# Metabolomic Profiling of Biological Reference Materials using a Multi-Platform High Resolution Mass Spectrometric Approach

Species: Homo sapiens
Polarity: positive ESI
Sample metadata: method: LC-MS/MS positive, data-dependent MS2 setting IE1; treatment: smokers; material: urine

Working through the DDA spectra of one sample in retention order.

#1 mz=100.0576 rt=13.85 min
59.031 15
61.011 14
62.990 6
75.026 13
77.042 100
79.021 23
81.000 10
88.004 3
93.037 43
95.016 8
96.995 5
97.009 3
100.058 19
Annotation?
Not annotated.

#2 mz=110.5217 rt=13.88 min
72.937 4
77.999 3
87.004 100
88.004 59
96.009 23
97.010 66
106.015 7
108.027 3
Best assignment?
No confident match or formula.

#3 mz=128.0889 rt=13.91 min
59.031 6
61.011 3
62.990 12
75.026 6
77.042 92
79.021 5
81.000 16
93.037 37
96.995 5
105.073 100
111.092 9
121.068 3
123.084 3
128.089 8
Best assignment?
Unassigned.

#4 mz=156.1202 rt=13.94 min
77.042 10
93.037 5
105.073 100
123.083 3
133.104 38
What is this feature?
No annotation.

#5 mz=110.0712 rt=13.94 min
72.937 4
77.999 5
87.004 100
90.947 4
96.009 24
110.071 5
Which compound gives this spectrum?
No annotation.

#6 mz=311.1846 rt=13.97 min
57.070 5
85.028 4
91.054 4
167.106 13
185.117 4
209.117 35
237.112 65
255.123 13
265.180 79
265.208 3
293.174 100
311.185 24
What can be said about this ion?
Composition C17H27O5+; not identified further.
Peak formulas, by exact mass: m/z 57.070 C4H9+; m/z 167.106 C10H15O2+ (loss of C7H12O3); m/z 185.117 C10H17O3+ (loss of C7H10O2); m/z 209.117 C12H17O3+ (loss of C5H10O2); m/z 237.112 C13H17O4+ (loss of C4H10O); m/z 255.123 C13H19O5+ (loss of C4H8); m/z 265.180 C16H25O3+ (loss of CH2O2); m/z 293.174 C17H25O4+ (loss of H2O); m/z 311.185 C17H27O5+ precursor

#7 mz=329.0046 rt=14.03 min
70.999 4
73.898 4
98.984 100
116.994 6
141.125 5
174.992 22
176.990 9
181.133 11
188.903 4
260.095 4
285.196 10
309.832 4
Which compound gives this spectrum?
Unassigned.

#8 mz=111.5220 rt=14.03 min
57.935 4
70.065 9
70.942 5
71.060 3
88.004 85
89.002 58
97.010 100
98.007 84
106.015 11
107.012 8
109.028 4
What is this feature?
Not annotated.

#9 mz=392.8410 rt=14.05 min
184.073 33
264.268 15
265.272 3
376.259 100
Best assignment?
No annotation.

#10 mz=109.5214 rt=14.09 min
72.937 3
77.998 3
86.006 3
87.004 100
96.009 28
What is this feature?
Not annotated.

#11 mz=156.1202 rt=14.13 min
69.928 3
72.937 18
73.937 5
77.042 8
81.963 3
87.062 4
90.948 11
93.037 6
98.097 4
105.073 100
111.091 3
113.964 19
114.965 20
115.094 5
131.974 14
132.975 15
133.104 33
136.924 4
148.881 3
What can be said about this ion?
No annotation.

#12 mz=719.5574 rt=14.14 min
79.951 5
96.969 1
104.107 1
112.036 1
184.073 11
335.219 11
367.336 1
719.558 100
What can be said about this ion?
Not annotated.

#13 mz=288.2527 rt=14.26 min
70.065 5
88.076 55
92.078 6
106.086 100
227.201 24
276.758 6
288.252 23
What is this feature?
Lauryl diethanolamide, CCCCCCCCCCCC(=O)N(CCO)CCO or a close isomer (C16H33NO3, [M+H]+). Class: Fatty Acyls.
Peak formulas, by exact mass: m/z 70.065 C4H8N+; m/z 88.076 C4H10NO+; m/z 106.086 C4H12NO2+ (loss of C12H22O); m/z 227.201 C14H27O2+ (loss of C2H7NO); m/z 288.252 C16H34NO3+ precursor
Candidates for C16H33NO3 [M+H]+, with the chance of each: Lauryl diethanolamide, CCCCCCCCCCCC(=O)N(CCO)CCO, p=14%; other, p=86%

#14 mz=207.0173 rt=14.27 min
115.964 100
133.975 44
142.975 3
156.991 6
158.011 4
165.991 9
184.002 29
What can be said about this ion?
No confident match or formula.

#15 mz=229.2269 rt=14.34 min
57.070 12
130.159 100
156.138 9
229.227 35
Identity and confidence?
Ion C13H29N2O+, likely [M+H]+ of C13H28N2O; structure open.
Peak formulas, by exact mass: m/z 57.070 C4H9+ (loss of C9H20N2O); m/z 130.159 C8H20N+ (loss of C5H9NO); m/z 156.138 C9H18NO+ (loss of C4H11N); m/z 229.227 C13H29N2O+ precursor
Candidates for C13H28N2O [M+H]+, with the chance of each: 1,1,3-tributylurea, CCCCNC(=O)N(CCCC)CCCC, p=28%; other, p=72%

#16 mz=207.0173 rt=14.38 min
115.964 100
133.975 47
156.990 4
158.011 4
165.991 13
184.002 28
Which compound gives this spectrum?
Unknown.

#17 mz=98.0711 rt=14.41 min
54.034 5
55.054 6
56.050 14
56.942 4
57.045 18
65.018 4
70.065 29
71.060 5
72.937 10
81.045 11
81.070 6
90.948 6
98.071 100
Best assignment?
No confident match or formula.

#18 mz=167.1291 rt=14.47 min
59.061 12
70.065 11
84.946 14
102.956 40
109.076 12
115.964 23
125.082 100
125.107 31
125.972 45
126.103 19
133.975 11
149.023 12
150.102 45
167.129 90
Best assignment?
Composition C8H15N4+; not identified further.
Peak formulas, by exact mass: m/z 59.061 C2H7N2+ (loss of C6H8N2); m/z 70.065 C4H8N+ (loss of C4H7N3); m/z 109.076 C6H9N2+ (loss of C2H6N2); m/z 125.082 C5H9N4+ (loss of C3H6); m/z 125.107 C7H13N2+ (loss of CH2N2); m/z 126.103 C6H12N3+ (loss of C2H3N); m/z 150.102 C8H12N3+ (loss of NH3); m/z 167.129 C8H15N4+ precursor

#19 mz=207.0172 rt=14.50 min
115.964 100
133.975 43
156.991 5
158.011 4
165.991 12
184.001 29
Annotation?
No confident match or formula.

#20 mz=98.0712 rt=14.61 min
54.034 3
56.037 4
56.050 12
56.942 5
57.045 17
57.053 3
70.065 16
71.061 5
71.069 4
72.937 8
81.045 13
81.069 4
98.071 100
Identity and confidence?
Unknown.
